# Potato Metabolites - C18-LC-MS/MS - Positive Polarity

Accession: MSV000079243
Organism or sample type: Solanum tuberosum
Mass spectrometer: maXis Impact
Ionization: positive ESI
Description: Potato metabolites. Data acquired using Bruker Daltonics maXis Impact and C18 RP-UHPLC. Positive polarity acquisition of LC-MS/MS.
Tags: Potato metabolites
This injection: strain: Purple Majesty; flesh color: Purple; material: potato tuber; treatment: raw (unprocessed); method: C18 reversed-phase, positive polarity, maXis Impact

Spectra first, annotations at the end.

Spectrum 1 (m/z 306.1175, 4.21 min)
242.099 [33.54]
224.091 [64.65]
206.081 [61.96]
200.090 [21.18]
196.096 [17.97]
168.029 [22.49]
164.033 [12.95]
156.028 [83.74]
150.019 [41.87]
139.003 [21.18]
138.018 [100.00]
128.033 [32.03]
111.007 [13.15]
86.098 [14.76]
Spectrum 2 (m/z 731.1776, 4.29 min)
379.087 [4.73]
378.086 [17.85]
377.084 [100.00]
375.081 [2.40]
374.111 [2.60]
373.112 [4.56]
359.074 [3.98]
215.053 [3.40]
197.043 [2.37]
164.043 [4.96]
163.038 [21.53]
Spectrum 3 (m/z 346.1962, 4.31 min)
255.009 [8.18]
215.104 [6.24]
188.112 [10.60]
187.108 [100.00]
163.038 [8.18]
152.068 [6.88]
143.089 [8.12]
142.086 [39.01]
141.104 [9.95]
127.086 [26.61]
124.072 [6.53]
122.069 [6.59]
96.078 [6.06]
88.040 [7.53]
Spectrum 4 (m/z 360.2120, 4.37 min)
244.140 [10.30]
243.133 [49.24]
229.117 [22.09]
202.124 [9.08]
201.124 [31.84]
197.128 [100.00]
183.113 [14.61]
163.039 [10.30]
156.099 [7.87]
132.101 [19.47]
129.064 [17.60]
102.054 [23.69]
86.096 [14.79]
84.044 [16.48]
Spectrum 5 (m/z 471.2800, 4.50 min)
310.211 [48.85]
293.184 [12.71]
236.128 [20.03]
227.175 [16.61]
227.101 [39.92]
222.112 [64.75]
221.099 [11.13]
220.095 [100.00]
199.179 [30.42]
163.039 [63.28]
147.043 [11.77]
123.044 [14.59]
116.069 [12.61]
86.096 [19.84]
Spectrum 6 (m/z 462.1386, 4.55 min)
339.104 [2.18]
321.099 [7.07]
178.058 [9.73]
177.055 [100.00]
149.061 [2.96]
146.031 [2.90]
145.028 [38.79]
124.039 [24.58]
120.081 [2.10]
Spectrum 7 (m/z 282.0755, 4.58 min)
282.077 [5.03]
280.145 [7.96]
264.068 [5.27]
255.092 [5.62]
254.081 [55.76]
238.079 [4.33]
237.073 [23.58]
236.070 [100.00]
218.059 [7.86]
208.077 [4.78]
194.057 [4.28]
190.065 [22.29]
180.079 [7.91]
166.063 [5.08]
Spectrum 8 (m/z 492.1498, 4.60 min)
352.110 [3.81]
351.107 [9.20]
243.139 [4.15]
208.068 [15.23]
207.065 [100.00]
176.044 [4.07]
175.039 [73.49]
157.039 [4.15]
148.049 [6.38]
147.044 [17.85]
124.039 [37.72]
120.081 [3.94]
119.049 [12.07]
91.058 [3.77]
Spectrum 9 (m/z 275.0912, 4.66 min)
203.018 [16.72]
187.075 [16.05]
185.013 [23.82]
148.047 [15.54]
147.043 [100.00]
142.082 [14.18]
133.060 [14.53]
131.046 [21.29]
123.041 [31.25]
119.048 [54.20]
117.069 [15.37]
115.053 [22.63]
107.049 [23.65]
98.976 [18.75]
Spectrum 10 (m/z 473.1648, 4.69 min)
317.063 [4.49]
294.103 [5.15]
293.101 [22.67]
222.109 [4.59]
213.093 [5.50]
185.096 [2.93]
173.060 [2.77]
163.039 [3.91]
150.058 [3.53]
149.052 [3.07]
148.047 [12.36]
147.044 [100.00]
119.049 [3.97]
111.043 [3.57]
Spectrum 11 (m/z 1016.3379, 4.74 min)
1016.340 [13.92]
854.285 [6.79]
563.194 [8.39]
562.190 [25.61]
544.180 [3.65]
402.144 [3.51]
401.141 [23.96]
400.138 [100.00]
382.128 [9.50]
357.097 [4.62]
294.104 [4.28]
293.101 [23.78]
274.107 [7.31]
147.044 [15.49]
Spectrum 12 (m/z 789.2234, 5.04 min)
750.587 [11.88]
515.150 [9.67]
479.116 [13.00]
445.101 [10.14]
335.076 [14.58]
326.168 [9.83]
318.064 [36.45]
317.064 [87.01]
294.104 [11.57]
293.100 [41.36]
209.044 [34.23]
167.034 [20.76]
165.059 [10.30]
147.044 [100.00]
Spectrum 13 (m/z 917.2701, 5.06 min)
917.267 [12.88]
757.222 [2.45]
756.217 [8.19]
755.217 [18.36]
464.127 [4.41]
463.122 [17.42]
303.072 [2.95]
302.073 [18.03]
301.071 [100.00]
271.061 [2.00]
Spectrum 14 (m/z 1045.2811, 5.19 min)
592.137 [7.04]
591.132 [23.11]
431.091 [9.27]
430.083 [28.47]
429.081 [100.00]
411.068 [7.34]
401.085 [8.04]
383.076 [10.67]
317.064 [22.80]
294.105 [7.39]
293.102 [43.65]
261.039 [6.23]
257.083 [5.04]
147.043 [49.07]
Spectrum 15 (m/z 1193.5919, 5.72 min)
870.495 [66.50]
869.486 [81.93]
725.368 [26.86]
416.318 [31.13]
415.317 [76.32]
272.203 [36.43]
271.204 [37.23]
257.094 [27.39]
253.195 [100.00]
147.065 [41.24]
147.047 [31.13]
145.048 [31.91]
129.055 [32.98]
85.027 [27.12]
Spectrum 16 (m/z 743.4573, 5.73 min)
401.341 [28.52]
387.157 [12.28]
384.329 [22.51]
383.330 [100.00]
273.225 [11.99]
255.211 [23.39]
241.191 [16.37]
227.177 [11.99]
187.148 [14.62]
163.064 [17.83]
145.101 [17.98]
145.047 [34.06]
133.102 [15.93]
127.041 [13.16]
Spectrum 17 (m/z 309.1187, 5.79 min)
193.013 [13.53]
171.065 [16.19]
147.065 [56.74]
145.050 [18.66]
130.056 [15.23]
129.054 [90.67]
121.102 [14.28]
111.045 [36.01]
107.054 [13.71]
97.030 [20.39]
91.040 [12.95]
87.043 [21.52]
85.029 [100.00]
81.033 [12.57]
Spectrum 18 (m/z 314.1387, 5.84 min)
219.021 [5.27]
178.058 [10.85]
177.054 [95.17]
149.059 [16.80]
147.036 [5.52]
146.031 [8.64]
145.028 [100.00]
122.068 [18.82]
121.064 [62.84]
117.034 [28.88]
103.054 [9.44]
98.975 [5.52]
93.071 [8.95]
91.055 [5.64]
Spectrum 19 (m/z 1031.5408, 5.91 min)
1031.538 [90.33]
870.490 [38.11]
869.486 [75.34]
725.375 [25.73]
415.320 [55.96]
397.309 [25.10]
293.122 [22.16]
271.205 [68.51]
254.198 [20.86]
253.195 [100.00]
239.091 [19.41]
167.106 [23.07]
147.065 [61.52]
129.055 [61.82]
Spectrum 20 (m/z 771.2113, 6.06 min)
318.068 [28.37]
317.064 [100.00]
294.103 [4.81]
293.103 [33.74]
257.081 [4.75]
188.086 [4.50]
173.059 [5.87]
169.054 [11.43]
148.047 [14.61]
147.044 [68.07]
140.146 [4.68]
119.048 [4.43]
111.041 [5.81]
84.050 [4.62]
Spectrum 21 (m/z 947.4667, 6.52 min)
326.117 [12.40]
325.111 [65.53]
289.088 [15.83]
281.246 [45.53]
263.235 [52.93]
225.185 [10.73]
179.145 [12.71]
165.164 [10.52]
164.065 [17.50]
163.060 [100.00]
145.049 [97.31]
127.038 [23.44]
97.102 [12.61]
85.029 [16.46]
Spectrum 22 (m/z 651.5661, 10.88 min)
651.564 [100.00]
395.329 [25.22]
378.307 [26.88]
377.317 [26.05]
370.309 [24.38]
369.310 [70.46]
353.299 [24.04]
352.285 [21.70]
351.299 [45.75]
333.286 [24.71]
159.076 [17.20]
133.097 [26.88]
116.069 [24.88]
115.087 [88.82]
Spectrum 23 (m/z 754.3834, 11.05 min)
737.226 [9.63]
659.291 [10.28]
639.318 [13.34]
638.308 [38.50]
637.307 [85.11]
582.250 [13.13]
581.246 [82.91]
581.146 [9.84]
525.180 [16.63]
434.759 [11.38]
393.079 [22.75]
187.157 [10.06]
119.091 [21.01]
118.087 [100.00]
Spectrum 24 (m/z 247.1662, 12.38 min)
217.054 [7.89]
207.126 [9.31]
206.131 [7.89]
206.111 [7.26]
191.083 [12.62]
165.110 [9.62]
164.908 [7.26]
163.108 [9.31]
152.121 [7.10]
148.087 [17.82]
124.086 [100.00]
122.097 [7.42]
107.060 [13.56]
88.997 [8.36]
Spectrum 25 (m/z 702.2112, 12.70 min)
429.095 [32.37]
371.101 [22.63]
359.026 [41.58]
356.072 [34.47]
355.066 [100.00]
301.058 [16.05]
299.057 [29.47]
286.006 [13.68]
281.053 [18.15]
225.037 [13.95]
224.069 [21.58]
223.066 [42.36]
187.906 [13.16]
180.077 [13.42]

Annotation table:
1 (306.1175): Ion C12H20NO8+, likely [M+H]+ of C12H19NO8; structure open. Class: Carboxylic acids and derivatives. Estimated probability 0.97.
Peak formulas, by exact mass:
224.091 = C11H14NO4+ (CH6O4 lost)
206.081 = C11H12NO3+
196.096 = C10H14NO3+
168.029 = C7H6NO4+
150.019 = C7H4NO3+
138.018 = C6H4NO3+
111.007 = C5H3O3+
Candidates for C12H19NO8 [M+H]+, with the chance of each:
6% CC(C)CC(NC(=O)C(O)(CC(=O)O)CC(=O)O)C(=O)O (in silico)
4% CCC(C)C(NC(=O)C(O)(CC(=O)O)CC(=O)O)C(=O)O (in silico)
90% something else
2 (731.1776): The ion is C32H36NaO18+.
Peak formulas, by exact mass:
377.084 = C16H18NaO9+
163.038 = C9H7O3+
3 (346.1962): Ion C15H28N3O6+, likely [M+H]+ of C15H27N3O6; structure open. Class: Polypeptides. Estimated probability 0.94.
Peak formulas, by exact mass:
187.108 = C8H15N2O3+
163.038 = C9H7O3+
142.086 = C7H12NO2+
127.086 = C6H11N2O+
Candidates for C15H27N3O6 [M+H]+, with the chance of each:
17% Asp-Val-Leu, CC(C)CC(NC(=O)C(NC(=O)C(N)CC(=O)O)C(C)C)C(=O)O
8% Asp-Val-Ile, CCC(C)C(NC(=O)C(NC(=O)C(N)CC(=O)O)C(C)C)C(=O)O
75% something else
4 (360.2120): Ion C16H30N3O6+, likely [M+H]+ of C16H29N3O6; structure open.
Peak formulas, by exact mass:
243.133 = C11H19N2O4+
229.117 = C10H17N2O4+
201.124 = C9H17N2O3+
197.128 = C10H17N2O2+
183.113 = C9H15N2O2+
163.039 = C9H7O3+
132.101 = C6H14NO2+
102.054 = C4H8NO2+
86.096 = C5H12N+
84.044 = C4H6NO+
Candidates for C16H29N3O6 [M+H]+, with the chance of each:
6% Glu-Ile-Val, CCC(C)C(NC(=O)C(N)CCC(=O)O)C(=O)NC(C(=O)O)C(C)C
5% Glu-Val-Leu, CC(C)CC(NC(=O)C(NC(=O)C(N)CCC(=O)O)C(C)C)C(=O)O
4% Glu-Leu-Val, CC(C)CC(NC(=O)C(N)CCC(=O)O)C(=O)NC(C(=O)O)C(C)C
3% Val-Glu-Leu, CC(C)CC(NC(=O)C(CCC(=O)O)NC(=O)C(N)C(C)C)C(=O)O
3% Val-Glu-Ile, CCC(C)C(NC(=O)C(CCC(=O)O)NC(=O)C(N)C(C)C)C(=O)O
79% something else
5 (471.2800): Ion C22H39N4O7+, likely [M+H]+ of C22H38N4O7; structure open. Estimated probability 0.92.
Peak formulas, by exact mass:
310.211 = C16H28N3O3+
236.128 = C13H18NO3+
227.175 = C12H23N2O2+
222.112 = C12H16NO3+
199.179 = C11H23N2O+
163.039 = C9H7O3+
123.044 = C7H7O2+
86.096 = C5H12N+
Candidates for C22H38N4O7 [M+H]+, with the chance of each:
4% CC(C)CC(N)C(=O)NC(CC(C)C)C(=O)NC(CCC(=O)O)C(=O)N1CCCC1C(=O)O (in silico)
4% CCC(C)C(NC(=O)C(N)CC(C)C)C(=O)NC(CCC(=O)O)C(=O)N1CCCC1C(=O)O (in silico)
3% CCC(C)C(N)C(=O)NC(CC(C)C)C(=O)NC(CCC(=O)O)C(=O)N1CCCC1C(=O)O (in silico)
89% something else
6 (462.1386): Ion C22H24NO10+, likely [M+H]+ of C22H23NO10; structure open. Class: Cinnamic acids and derivatives.
Peak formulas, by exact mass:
177.055 = C10H9O3+
145.028 = C9H5O2+
124.039 = C6H6NO2+
Candidates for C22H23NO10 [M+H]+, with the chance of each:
10% COc1cc(C=CC(=O)OCC2OC(OC(=O)c3cccnc3)C(O)C(O)C2O)ccc1O (in silico)
6% COc1cc(C=CC(=O)OCC2OC([n+]3cccc(C(=O)[O-])c3)C(O)C(O)C2O)ccc1O (in silico)
84% something else
7 (282.0755): Ion C16H12NO4+, likely [M+H]+ of C16H11NO4; structure open. Estimated probability 0.93.
Peak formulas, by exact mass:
282.077 = C16H12NO4+ precursor
254.081 = C15H12NO3+ (CO lost)
236.070 = C15H10NO2+ (CH2O2 lost)
218.059 = C15H8NO+ (CH2O2 + H2O lost)
208.077 = C14H10NO+ (C2H2O3 lost)
190.065 = C14H8N+ (C2H4O4 lost)
Candidates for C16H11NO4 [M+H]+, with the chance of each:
7% 8-hydroxy-4-oxo-5-phenyl-1H-quinoline-2-carboxylic acid, O=C(O)c1cc(=O)c2c(-c3ccccc3)ccc(O)c2[nH]1
4% 4-oxo-8-phenoxy-1H-quinoline-2-carboxylic acid, O=C(O)c1cc(=O)c2cccc(Oc3ccccc3)c2[nH]1
89% something else
8 (492.1498): Ion C23H26NO11+, likely [M+H]+ of C23H25NO11; structure open. Class: Cinnamic acids and derivatives. Estimated probability 0.93.
Peak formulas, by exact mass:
351.107 = C17H19O8+
243.139 = C16H19O2+
207.065 = C11H11O4+
175.039 = C10H7O3+
147.044 = C9H7O2+
124.039 = C6H6NO2+
119.049 = C8H7O+
Candidates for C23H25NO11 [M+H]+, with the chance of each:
21% COc1cc(C=CC(=O)OCC2OC(OC(=O)c3cccnc3)C(O)C(O)C2O)cc(OC)c1O (in silico)
79% something else
9 (275.0912): The ion is C15H15O5+. Estimated probability 0.98.
Peak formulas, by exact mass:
187.075 = C12H11O2+ (C3H4O3 lost)
147.043 = C9H7O2+
119.048 = C8H7O+
117.069 = C9H9+
115.053 = C9H7+
107.049 = C7H7O+
10 (473.1648): Ion C21H29O12+, likely [M+H]+ of C21H28O12; structure open.
Peak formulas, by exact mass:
293.101 = C15H17O6+
147.044 = C9H7O2+
Candidates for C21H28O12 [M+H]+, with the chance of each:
10% CC1OC(OCC2OC(O)C(O)C(O)C2O)C(O)C(O)C1OC(=O)C=Cc1ccc(O)cc1 (in silico)
5% CC1OC(OCC2OC(O)C(O)C(O)C2O)C(OC(=O)C=Cc2ccc(O)cc2)C(O)C1O (in silico)
85% something else
11 (1016.3379): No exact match. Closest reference: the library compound, COc1cc(-c2[o+]c3cccc(OC4OC(CO)C(O)C(O)C4O)c3cc2OC2OC(COC3OC(C)C(OC(=O)C=Cc4ccc(O)cc4)C(O)C3O)C(O)C(O)C2O)cc(O)c1O ([M]+ 917.2710), shifted by +99.0684 (+C5H9NO). That gives C48H58NO23+. The link is tentative.
Peak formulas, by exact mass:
1016.340 = C48H58NO23+ precursor
854.285 = C42H48NO18+
562.190 = C27H32NO12+
400.138 = C21H22NO7+
293.101 = C15H17O6+
147.044 = C9H7O2+
12 (789.2234): Ion C37H41O19+, likely [M+H]+ of C37H40O19; structure open. Estimated probability 0.92.
Peak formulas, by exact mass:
479.116 = C22H23O12+
445.101 = C11H25O18+
335.076 = C16H15O8+
317.064 = C16H13O7+
209.044 = C10H9O5+
167.034 = C8H7O4+
147.044 = C9H7O2+
13 (917.2701): C43H49O22, [M]+, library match (level 2). SMILES COc1cc(-c2[o+]c3cccc(OC4OC(CO)C(O)C(O)C4O)c3cc2OC2OC(COC3OC(C)C(OC(=O)C=Cc4ccc(O)cc4)C(O)C3O)C(O)C(O)C2O)cc(O)c1O Regioisomers cannot be ruled out by MS2.
Peak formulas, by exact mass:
917.267 = C43H49O22+ precursor
755.217 = C37H39O17+
463.122 = C22H23O11+
301.071 = C16H13O6+
271.061 = C15H11O5+
14 (1045.2811): The ion is C48H53O26+. Estimated probability 0.99.
Peak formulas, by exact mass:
431.091 = C28H15O5+
429.081 = C21H17O10+
401.085 = C20H17O9+
383.076 = C20H15O8+
317.064 = C16H13O7+
293.102 = C15H17O6+
261.039 = C13H9O6+
147.043 = C9H7O2+
15 (1193.5919): The ion is C57H93O26+. Class: Steroids and steroid derivatives.
Peak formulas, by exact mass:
870.495 = C45H74O16+•
869.486 = C45H73O16+
271.204 = C19H27O+
257.094 = C19H13O+
253.195 = C19H25+
147.065 = C6H11O4+
129.055 = C6H9O3+
16 (743.4573): The ion is C39H67O13+. Estimated probability 0.92.
Peak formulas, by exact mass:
401.341 = C27H45O2+
387.157 = C25H23O4+
383.330 = C27H43O+
255.211 = C19H27+
187.148 = C14H19+
145.101 = C11H13+
133.102 = C10H13+
17 (309.1187): The ion is C12H21O9+. Class: Organooxygen compounds. Estimated probability 0.97.
Peak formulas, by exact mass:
193.013 = C9H5O5+
171.065 = C8H11O4+
147.065 = C6H11O4+
145.050 = C6H9O4+
129.054 = C6H9O3+
121.102 = C9H13+
87.043 = C4H7O2+
85.029 = C4H5O2+
81.033 = C5H5O+
Candidates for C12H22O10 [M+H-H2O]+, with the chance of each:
8% Robinose, CC1OC(OCC2OC(O)C(O)C(O)C2O)C(O)C(O)C1O
6% OCC1OC(OC2C(CO)OCC(O)C2O)C(O)C(O)C1O
86% something else
18 (314.1387): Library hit: feruloyltyramine; C18H19NO4; [M+H]+; COc1cc(C=CC(=O)NCCc2ccc(O)cc2)ccc1O.
Peak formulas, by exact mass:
177.054 = C10H9O3+ feruloyl acylium
149.059 = C9H9O2+ (piece *C=Cc1ccc(O)c(OC)c1)
145.028 = C9H5O2+
121.064 = C8H9O+ (piece *CCc1ccc(O)cc1)
117.034 = C8H5O+
103.054 = C8H7+
19 (1031.5408): The ion is C51H83O21+. Class: Steroids and steroid derivatives.
Peak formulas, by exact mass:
1031.538 = C51H83O21+ precursor
869.486 = C45H73O16+
725.375 = C37H57O14+
415.320 = C27H43O3+
397.309 = C27H41O2+
293.122 = C12H21O8+
271.205 = C19H27O+
253.195 = C19H25+
239.091 = C12H15O5+
167.106 = C10H15O2+
147.065 = C6H11O4+
129.055 = C6H9O3+
20 (771.2113): The ion is C37H39O18+. Class: Flavonoids.
Peak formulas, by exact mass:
317.064 = C16H13O7+
293.103 = C15H17O6+
257.081 = C15H13O4+
173.059 = C11H9O2+
147.044 = C9H7O2+
21 (947.4667): Ion C42H75O23+, likely [M+H]+ of C42H74O23; structure open. Estimated probability 0.94.
Peak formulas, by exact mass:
325.111 = C12H21O10+
281.246 = C18H33O2+
263.235 = C18H31O+
225.185 = C14H25O2+
165.164 = C12H21+
163.060 = C6H11O5+
145.049 = C6H9O4+
85.029 = C4H5O2+
Candidates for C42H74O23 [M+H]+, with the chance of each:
19% CC(CCCCCCC=CCCCCCCCC(=O)OC1OC(CO)C(O)C(O)C1OC1OC(CO)C(O)C(O)C1O)OC1OC(CO)C(O)C(O)C1OC1OC(CO)C(O)C(O)C1O
81% something else
22 (651.5661): Tentative composition C39H75N2O5+.
Peak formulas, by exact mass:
651.564 = C39H75N2O5+ precursor
395.329 = C23H43N2O3+
377.317 = C23H41N2O2+
369.310 = C21H41N2O3+
352.285 = C21H38NO3+
351.299 = C21H39N2O2+
159.076 = C6H11N2O3+
133.097 = C5H13N2O2+
115.087 = C5H11N2O+
Candidates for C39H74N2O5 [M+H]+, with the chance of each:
15% CCCCCCCCC=CCCCCCCCC(=O)OC(CCCCCCCC)CCCCCCC(=O)NC(CCCN)C(=O)O
7% CCCCCCC=CCCCCCCCC(=O)OC(CCCCCCCCC)CCCCCCCC(=O)NC(CCCN)C(=O)O
78% something else
23 (754.3834): Formula C40H48FN9O5 ([M+H]+), rings plus double bonds: 21. No structure assigned.
Peak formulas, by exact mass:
659.291 = C37H36FN8O3+ (C3H13NO2 lost)
581.246 = C35H34FN2O5+
118.087 = C5H12NO2+
24 (247.1662): The ion is C12H19N6+. Estimated probability 0.94.
Peak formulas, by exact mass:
148.087 = C8H10N3+ (C4H9N3 lost)
124.086 = C6H10N3+
122.097 = C8H12N+
107.060 = C6H7N2+
25 (702.2112): Level 4: C30H34F3N3O13 | [M+H]+.
Peak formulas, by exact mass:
223.066 = C14H8FN2+
180.077 = C8H10N3O2+
